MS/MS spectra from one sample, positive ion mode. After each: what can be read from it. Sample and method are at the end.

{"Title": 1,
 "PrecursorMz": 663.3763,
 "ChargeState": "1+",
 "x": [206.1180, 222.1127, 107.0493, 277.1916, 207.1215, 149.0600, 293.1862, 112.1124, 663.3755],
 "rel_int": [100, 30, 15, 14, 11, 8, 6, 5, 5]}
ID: Ion formula C37H51N4O7+; adduct and structure open. Likely class: Phenols. Elutes at 2.9 min.
Peak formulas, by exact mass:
  663.3755 = C37H51N4O7+ precursor
  293.1862 = C16H25N2O3+
  277.1916 = C16H25N2O2+
  222.1127 = C12H16NO3+
  206.1180 = C12H16NO2+
  149.0600 = C9H9O2+
  112.1124 = C7H14N+
  107.0493 = C7H7O+

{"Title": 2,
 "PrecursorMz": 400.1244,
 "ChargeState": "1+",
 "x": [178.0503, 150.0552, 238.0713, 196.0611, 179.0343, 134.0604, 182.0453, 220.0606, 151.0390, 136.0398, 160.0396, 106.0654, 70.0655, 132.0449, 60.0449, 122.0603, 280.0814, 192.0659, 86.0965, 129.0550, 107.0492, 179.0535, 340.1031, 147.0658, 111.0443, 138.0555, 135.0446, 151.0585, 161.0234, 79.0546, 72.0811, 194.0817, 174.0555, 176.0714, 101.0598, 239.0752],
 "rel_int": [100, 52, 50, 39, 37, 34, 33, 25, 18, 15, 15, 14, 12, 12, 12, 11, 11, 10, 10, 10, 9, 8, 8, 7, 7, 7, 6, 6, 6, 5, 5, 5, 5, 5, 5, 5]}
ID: Ion formula C17H22NO10+; adduct and structure open. Elutes at 2.3 min.
Peak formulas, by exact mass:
  340.1031 = C15H18NO8+ (C2H4O2 lost)
  280.0814 = C13H14NO6+
  238.0713 = C11H12NO5+
  220.0606 = C11H10NO4+
  196.0611 = C9H10NO4+
  194.0817 = C10H12NO3+
  192.0659 = C10H10NO3+
  182.0453 = C8H8NO4+
  179.0343 = C9H7O4+
  178.0503 = C9H8NO3+
  176.0714 = C10H10NO2+
  174.0555 = C10H8NO2+
  161.0234 = C9H5O3+
  160.0396 = C9H6NO2+
  151.0390 = C8H7O3+
  150.0552 = C8H8NO2+
  147.0658 = C6H11O4+
  138.0555 = C7H8NO2+
  136.0398 = C7H6NO2+
  135.0446 = C8H7O2+
  134.0604 = C8H8NO+
  132.0449 = C8H6NO+
  129.0550 = C6H9O3+
  122.0603 = C7H8NO+
  111.0443 = C6H7O2+
  107.0492 = C7H7O+
  106.0654 = C7H8N+
  101.0598 = C5H9O2+
  86.0965 = C5H12N+
  79.0546 = C6H7+
  72.0811 = C4H10N+
  70.0655 = C4H8N+
  60.0449 = C2H6NO+

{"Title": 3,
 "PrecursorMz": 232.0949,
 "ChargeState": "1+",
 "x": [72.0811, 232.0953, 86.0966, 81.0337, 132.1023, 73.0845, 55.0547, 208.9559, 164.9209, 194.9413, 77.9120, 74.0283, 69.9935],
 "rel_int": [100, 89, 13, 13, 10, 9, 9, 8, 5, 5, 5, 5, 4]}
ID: Ion formula C11H15NNaO3+; adduct and structure open. Another ion of the same compound would help confirm this. Elutes at 1.2 min.
Peak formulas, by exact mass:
  232.0953 = C11H15NNaO3+ precursor
  86.0966 = C5H12N+
  81.0337 = C5H5O+
  72.0811 = C4H10N+
  69.9935 = C2NO2+
  55.0547 = C4H7+

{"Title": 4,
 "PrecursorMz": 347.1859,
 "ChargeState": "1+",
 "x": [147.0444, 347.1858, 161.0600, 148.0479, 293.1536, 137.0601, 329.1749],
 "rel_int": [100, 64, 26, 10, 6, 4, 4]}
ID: Ion formula C20H27O5+; adduct and structure open. Elutes at 3.0 min.
Peak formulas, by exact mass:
  347.1858 = C20H27O5+ precursor
  329.1749 = C20H25O4+ (H2O lost)
  293.1536 = C20H21O2+ (3 H2O lost)
  161.0600 = C10H9O2+
  147.0444 = C9H7O2+
  137.0601 = C8H9O2+

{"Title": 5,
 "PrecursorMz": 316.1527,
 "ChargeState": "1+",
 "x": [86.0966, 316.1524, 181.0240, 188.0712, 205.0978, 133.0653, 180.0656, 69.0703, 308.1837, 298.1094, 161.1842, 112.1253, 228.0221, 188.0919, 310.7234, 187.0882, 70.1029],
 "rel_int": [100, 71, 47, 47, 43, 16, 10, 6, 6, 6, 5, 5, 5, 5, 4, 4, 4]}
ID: Ion formula C16H23NNaO4+; adduct and structure open. Another ion of the same compound would help confirm this. Elutes at 2.9 min.
Peak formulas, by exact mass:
  316.1524 = C16H23NNaO4+ precursor
  188.0919 = C8H14NO4+
  188.0712 = C11H10NO2+
  180.0656 = C9H10NO3+
  133.0653 = C9H9O+
  86.0966 = C5H12N+
  69.0703 = C5H9+

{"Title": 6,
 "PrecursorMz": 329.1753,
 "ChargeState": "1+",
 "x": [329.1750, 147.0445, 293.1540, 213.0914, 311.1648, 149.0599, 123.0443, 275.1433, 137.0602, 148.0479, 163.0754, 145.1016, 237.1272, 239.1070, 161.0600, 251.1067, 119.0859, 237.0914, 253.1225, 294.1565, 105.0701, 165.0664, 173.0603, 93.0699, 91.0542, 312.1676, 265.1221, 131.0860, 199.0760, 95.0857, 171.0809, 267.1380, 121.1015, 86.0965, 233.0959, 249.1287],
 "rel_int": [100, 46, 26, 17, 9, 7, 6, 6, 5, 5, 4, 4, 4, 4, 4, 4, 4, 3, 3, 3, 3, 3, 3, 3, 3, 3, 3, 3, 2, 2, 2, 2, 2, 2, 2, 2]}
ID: Ion formula C20H25O4+; adduct and structure open. Elutes at 3.0 min.
Peak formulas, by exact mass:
  329.1750 = C20H25O4+ precursor
  311.1648 = C20H23O3+ (H2O lost)
  293.1540 = C20H21O2+ (2 H2O lost)
  275.1433 = C20H19O+ (3 H2O lost)
  267.1380 = C18H19O2+ (C2H6O2 lost)
  265.1221 = C18H17O2+ (C2H8O2 lost)
  253.1225 = C17H17O2+ (C3H8O2 lost)
  251.1067 = C17H15O2+ (C3H10O2 lost)
  249.1287 = C18H17O+ (C2H8O3 lost)
  239.1070 = C16H15O2+ (C4H10O2 lost)
  237.1272 = C17H17O+ (C3H8O3 lost)
  233.0959 = C17H13O+ (C3H12O3 lost)
  213.0914 = C14H13O2+
  199.0760 = C13H11O2+
  173.0603 = C11H9O2+
  171.0809 = C12H11O+
  163.0754 = C10H11O2+
  161.0600 = C10H9O2+
  149.0599 = C9H9O2+
  147.0445 = C9H7O2+
  145.1016 = C11H13+
  137.0602 = C8H9O2+
  131.0860 = C10H11+
  123.0443 = C7H7O2+
  121.1015 = C9H13+
  119.0859 = C9H11+
  105.0701 = C8H9+
  95.0857 = C7H11+
  93.0699 = C7H9+
  91.0542 = C7H7+

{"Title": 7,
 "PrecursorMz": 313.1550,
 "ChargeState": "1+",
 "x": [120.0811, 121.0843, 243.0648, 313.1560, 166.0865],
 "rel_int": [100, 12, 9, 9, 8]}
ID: [M+H]+ of C18H20N2O3: Phe-Phe, NC(Cc1ccccc1)C(=O)NC(Cc1ccccc1)C(=O)O, or an isomer much like it. Likely class: Carboxylic acids and derivatives. Elutes at 2.7 min.
Ranked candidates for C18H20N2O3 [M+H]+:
  Phe-Phe, NC(Cc1ccccc1)C(=O)NC(Cc1ccccc1)C(=O)O 91%
  not listed 9%
Peak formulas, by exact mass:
  313.1560 = C18H21N2O3+ precursor
  166.0865 = C9H12NO2+
  120.0811 = C8H10N+

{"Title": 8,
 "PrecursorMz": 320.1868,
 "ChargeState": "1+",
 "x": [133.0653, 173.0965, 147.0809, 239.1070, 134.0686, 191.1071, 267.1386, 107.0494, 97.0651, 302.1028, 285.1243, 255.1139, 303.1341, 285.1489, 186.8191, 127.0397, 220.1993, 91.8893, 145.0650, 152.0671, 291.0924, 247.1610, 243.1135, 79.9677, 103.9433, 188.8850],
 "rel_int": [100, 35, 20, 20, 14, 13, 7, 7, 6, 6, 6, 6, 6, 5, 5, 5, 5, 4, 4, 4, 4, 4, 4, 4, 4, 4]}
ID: C18H26NO4+; most likely C18H22O4 as [M+NH4]+. No structure assigned. Elutes at 3.0 min.
Ranked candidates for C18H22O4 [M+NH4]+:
  Enterodiol, OCC(Cc1cccc(O)c1)C(CO)Cc1cccc(O)c1 30%
  1,6-bis(4-hydroxyphenyl)hexane-1,6-diol, Oc1ccc(C(O)CCCCC(O)c2ccc(O)cc2)cc1 4%
  not listed 66%
Peak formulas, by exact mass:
  285.1489 = C18H21O3+ (H2O + NH3 lost)
  267.1386 = C18H19O2+ (2 H2O + NH3 lost)
  239.1070 = C16H15O2+ (C2H11NO2 lost)
  191.1071 = C12H15O2+
  173.0965 = C12H13O+
  147.0809 = C10H11O+
  145.0650 = C10H9O+
  133.0653 = C9H9O+
  127.0397 = C6H7O3+
  107.0494 = C7H7O+
  97.0651 = C6H9O+

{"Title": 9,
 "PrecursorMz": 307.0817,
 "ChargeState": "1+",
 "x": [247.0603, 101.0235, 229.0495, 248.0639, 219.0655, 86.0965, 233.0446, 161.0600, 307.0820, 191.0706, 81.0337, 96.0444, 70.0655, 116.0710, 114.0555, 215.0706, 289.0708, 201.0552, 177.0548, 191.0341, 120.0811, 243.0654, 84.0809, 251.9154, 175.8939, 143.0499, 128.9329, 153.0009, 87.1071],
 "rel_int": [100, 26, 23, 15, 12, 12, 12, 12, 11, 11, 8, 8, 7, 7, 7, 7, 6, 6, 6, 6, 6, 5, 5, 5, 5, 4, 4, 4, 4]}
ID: Precursor ion composition C15H15O7+; no structure assigned. Elutes at 2.3 min.
Peak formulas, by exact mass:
  307.0820 = C15H15O7+ precursor
  289.0708 = C15H13O6+ (H2O lost)
  247.0603 = C13H11O5+ (C2H4O2 lost)
  243.0654 = C14H11O4+ (CH2O2 + H2O lost)
  233.0446 = C12H9O5+ (C3H6O2 lost)
  229.0495 = C13H9O4+ (C2H6O3 lost)
  219.0655 = C12H11O4+ (C3H4O3 lost)
  215.0706 = C13H11O3+ (C2H4O4 lost)
  201.0552 = C12H9O3+
  191.0706 = C11H11O3+
  191.0341 = C10H7O4+
  177.0548 = C10H9O3+
  161.0600 = C10H9O2+
  143.0499 = C10H7O+
  101.0235 = C4H5O3+
  81.0337 = C5H5O+

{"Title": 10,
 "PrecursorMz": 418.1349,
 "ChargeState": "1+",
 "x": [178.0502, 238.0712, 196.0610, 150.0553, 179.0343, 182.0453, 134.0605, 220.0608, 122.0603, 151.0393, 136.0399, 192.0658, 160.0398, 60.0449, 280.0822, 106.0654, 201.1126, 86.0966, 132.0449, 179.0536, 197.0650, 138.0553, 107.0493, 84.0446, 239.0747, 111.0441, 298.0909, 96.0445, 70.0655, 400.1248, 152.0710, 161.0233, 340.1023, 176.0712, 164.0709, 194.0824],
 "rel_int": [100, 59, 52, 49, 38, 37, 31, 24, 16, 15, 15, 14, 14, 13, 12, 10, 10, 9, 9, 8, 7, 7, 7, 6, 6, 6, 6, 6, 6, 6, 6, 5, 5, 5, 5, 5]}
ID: Ion formula C17H24NO11+; adduct and structure open. Elutes at 2.3 min.
Peak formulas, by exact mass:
  400.1248 = C17H22NO10+ (H2O lost)
  280.0822 = C13H14NO6+
  238.0712 = C11H12NO5+
  220.0608 = C11H10NO4+
  201.1126 = C10H17O4+
  196.0610 = C9H10NO4+
  194.0824 = C10H12NO3+
  192.0658 = C10H10NO3+
  182.0453 = C8H8NO4+
  179.0343 = C9H7O4+
  178.0502 = C9H8NO3+
  176.0712 = C10H10NO2+
  164.0709 = C9H10NO2+
  161.0233 = C9H5O3+
  160.0398 = C9H6NO2+
  152.0710 = C8H10NO2+
  151.0393 = C8H7O3+
  150.0553 = C8H8NO2+
  138.0553 = C7H8NO2+
  136.0399 = C7H6NO2+
  134.0605 = C8H8NO+
  132.0449 = C8H6NO+
  122.0603 = C7H8NO+
  111.0441 = C6H7O2+
  107.0493 = C7H7O+
  106.0654 = C7H8N+
  96.0445 = C5H6NO+
  86.0966 = C5H12N+
  84.0446 = C4H6NO+
  70.0655 = C4H8N+
  60.0449 = C2H6NO+

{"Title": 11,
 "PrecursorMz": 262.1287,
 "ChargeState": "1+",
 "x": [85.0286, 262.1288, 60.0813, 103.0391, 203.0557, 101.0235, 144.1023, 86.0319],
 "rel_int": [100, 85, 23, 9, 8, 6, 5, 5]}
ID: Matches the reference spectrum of CAR 4:1;O2: C11H19NO6, ion [M+H]+. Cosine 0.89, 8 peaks. Elutes at 0.3 min.
Peak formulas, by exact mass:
  262.1288 = C11H20NO6+ precursor
  203.0557 = C8H11O6+ (C3H9N lost)
  144.1023 = C7H14NO2+
  103.0391 = C4H7O3+
  101.0235 = C4H5O3+
  85.0286 = C4H5O2+
  60.0813 = C3H10N+

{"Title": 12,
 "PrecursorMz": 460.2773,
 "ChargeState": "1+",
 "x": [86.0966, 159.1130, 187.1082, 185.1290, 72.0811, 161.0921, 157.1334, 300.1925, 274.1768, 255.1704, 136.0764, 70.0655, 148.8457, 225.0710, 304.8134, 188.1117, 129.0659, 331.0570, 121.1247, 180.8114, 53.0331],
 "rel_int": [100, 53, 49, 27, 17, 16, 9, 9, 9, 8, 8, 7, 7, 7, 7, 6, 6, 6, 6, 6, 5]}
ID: C20H38N5O7+; most likely C20H37N5O7 as [M+H]+. No structure assigned. Likely class: Carboxylic acids and derivatives. Elutes at 2.2 min.
Ranked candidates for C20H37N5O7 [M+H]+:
  CCC(C)C(NC(=O)C(NC(=O)C(N)CO)C(C)C)C(=O)NC(C)C(=O)NC(C)C(=O)O (in silico) 11%
  not listed 89%
Peak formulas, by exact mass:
  300.1925 = C14H26N3O4+
  274.1768 = C12H24N3O4+
  255.1704 = C13H23N2O3+
  187.1082 = C8H15N2O3+
  185.1290 = C9H17N2O2+
  161.0921 = C6H13N2O3+
  159.1130 = C7H15N2O2+
  157.1334 = C8H17N2O+
  136.0764 = C8H10NO+
  129.0659 = C5H9N2O2+
  86.0966 = C5H12N+
  72.0811 = C4H10N+
  70.0655 = C4H8N+

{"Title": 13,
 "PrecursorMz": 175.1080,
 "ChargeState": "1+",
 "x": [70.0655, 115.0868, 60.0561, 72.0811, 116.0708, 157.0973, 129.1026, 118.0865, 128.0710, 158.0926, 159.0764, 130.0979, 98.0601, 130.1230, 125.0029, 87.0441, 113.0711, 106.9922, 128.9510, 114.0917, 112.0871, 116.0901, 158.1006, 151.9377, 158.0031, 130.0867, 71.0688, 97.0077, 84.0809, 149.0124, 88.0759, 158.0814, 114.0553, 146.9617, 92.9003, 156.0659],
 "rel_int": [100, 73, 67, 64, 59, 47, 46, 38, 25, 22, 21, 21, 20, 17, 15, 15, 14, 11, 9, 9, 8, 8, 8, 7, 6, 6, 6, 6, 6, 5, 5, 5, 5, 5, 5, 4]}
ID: C7H15N2O3+; most likely C7H14N2O3 as [M+H]+. No structure assigned. Likely class: Carboxylic acids and derivatives. Elutes at 0.4 min.
Ranked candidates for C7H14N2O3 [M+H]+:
  Gly-Val, CC(C)C(NC(=O)CN)C(=O)O 46%
  not listed 54%
Peak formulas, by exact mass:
  159.0764 = C6H11N2O3+ (CH4 lost)
  158.0814 = C7H12NO3+ (NH3 lost)
  157.0973 = C7H13N2O2+ (H2O lost)
  130.0867 = C6H12NO2+ (CH3NO lost)
  129.1026 = C6H13N2O+ (CH2O2 lost)
  128.0710 = C6H10NO2+ (CH5NO lost)
  118.0865 = C5H12NO2+ (C2H3NO lost)
  116.0708 = C5H10NO2+ (C2H5NO lost)
  115.0868 = C5H11N2O+ (C2H4O2 lost)
  114.0917 = C6H12NO+ (CH3NO2 lost)
  114.0553 = C5H8NO2+ (C2H7NO lost)
  113.0711 = C5H9N2O+ (C2H6O2 lost)
  98.0601 = C5H8NO+ (C2H7NO2 lost)
  88.0759 = C4H10NO+ (C3H5NO2 lost)
  87.0441 = C4H7O2+ (C3H8N2O lost)
  84.0809 = C5H10N+ (C2H5NO3 lost)
  72.0811 = C4H10N+
  70.0655 = C4H8N+

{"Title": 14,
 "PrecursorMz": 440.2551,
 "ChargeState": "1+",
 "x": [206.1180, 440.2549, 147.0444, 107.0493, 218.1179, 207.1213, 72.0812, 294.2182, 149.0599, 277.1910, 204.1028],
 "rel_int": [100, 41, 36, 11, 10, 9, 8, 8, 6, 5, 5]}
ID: C25H34N3O4+; most likely C25H33N3O4 as [M+H]+. No structure assigned. Likely class: Cinnamic acids and derivatives. Elutes at 2.7 min.
Ranked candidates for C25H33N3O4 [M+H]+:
  NCCCCN(CCCNC(=O)CCc1ccc(O)cc1)C(=O)C=Cc1ccc(O)cc1 (in silico) 13%
  O=C(C=Cc1ccc(O)cc1)NCCCCNCCCNC(=O)CCc1ccc(O)cc1 (in silico) 9%
  not listed 78%
Peak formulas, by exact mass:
  440.2549 = C25H34N3O4+ precursor
  294.2182 = C16H28N3O2+
  277.1910 = C16H25N2O2+
  218.1179 = C13H16NO2+
  206.1180 = C12H16NO2+
  204.1028 = C12H14NO2+
  149.0599 = C9H9O2+
  147.0444 = C9H7O2+
  107.0493 = C7H7O+
  72.0812 = C4H10N+

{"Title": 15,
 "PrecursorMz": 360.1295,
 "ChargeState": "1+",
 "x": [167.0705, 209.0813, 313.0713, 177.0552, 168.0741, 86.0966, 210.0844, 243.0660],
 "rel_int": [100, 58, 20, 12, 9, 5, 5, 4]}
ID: C15H22NO9+; most likely C15H18O9 as [M+NH4]+. No structure assigned. Elutes at 2.8 min.
Ranked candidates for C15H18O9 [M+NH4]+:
  COc1cc(CCC(=O)OC(CC(=O)O)C(=O)O)cc(OC)c1O (in silico) 21%
  not listed 79%
Peak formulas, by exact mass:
  243.0660 = C14H11O4+
  209.0813 = C11H13O4+
  177.0552 = C10H9O3+
  167.0705 = C9H11O3+

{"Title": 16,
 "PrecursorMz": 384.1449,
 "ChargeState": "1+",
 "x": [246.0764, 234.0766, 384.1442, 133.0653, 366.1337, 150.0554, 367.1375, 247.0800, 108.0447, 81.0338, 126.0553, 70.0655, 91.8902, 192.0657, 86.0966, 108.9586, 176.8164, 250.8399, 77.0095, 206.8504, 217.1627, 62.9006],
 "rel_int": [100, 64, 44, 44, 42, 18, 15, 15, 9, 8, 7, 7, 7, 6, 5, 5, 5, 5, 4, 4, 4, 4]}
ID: Tentative composition C21H22NO6+. Elutes at 2.8 min.
Ranked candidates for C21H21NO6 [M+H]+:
  COc1ccc(Cc2nc(C(=O)O)cc3cc(OC)c(OC)cc23)cc1OC 29%
  COc1ccc(C(O)=C2C(=O)C(=O)N(C)C2c2ccc(OC)c(OC)c2)cc1 13%
  not listed 58%
Peak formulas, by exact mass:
  384.1442 = C21H22NO6+ precursor
  366.1337 = C21H20NO5+ (H2O lost)
  246.0764 = C13H12NO4+
  234.0766 = C12H12NO4+
  192.0657 = C10H10NO3+
  150.0554 = C8H8NO2+
  133.0653 = C9H9O+
  126.0553 = C6H8NO2+
  108.0447 = C6H6NO+
  86.0966 = C5H12N+
  81.0338 = C5H5O+
  70.0655 = C4H8N+

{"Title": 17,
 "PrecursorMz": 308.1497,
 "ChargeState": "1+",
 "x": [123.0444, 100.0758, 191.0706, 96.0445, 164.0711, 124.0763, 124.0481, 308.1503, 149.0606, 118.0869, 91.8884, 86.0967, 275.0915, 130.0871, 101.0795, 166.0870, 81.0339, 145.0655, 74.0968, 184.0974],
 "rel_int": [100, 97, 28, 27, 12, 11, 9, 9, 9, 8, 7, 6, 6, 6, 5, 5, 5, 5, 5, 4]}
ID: Ion formula C16H22NO5+; adduct and structure open. Elutes at 2.9 min.
Peak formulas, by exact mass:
  308.1503 = C16H22NO5+ precursor
  191.0706 = C11H11O3+
  184.0974 = C9H14NO3+
  166.0870 = C9H12NO2+
  164.0711 = C9H10NO2+
  149.0606 = C9H9O2+
  145.0655 = C10H9O+
  130.0871 = C6H12NO2+
  124.0763 = C7H10NO+
  123.0444 = C7H7O2+
  118.0869 = C5H12NO2+
  100.0758 = C5H10NO+
  96.0445 = C5H6NO+
  86.0967 = C5H12N+
  81.0339 = C5H5O+
  74.0968 = C4H12N+

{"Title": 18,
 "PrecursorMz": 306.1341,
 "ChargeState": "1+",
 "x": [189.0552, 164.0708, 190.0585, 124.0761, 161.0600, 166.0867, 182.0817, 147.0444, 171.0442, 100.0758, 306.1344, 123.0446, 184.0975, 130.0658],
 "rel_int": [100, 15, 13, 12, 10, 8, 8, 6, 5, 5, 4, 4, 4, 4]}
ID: C16H20NO5+; most likely C16H19NO5 as [M+H]+. No structure assigned. Elutes at 2.9 min.
Ranked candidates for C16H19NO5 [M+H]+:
  CC(C)C(NC(=O)C=CC=Cc1ccc(O)c(O)c1)C(=O)O (in silico) 15%
  CC(C)C(NC(=O)C=CC=Cc1cc(O)cc(O)c1)C(=O)O (in silico) 6%
  not listed 79%
Peak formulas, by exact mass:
  306.1344 = C16H20NO5+ precursor
  189.0552 = C11H9O3+
  184.0975 = C9H14NO3+
  182.0817 = C9H12NO3+
  171.0442 = C11H7O2+
  166.0867 = C9H12NO2+
  164.0708 = C9H10NO2+
  161.0600 = C10H9O2+
  147.0444 = C9H7O2+
  130.0658 = C9H8N+
  124.0761 = C7H10NO+
  123.0446 = C7H7O2+
  100.0758 = C5H10NO+

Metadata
Organism or sample type: Homo sapiens
MS platform: Q Exactive
Preparation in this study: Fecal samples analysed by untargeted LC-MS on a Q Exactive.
Material: feces
Clinical group: inflammatory bowel disease
Project: IBD Stool Samples Metabolomics
Tags: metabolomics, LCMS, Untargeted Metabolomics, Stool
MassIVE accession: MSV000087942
